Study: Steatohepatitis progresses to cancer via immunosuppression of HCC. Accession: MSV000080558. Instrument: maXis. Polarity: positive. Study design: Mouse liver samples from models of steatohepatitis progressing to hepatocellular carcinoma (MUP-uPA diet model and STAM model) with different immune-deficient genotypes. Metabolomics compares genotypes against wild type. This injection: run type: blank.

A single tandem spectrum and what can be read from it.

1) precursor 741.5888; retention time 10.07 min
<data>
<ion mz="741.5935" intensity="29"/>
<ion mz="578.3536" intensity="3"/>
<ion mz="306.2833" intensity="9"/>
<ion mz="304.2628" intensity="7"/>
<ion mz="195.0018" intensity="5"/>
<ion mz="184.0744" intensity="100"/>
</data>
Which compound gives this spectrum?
Best ion formula, uncertain: C42H82N2O6P+. Estimated probability 0.57.
Peaks: 741.5935 C42H82N2O6P+ precursor; 304.2628 C20H34NO+
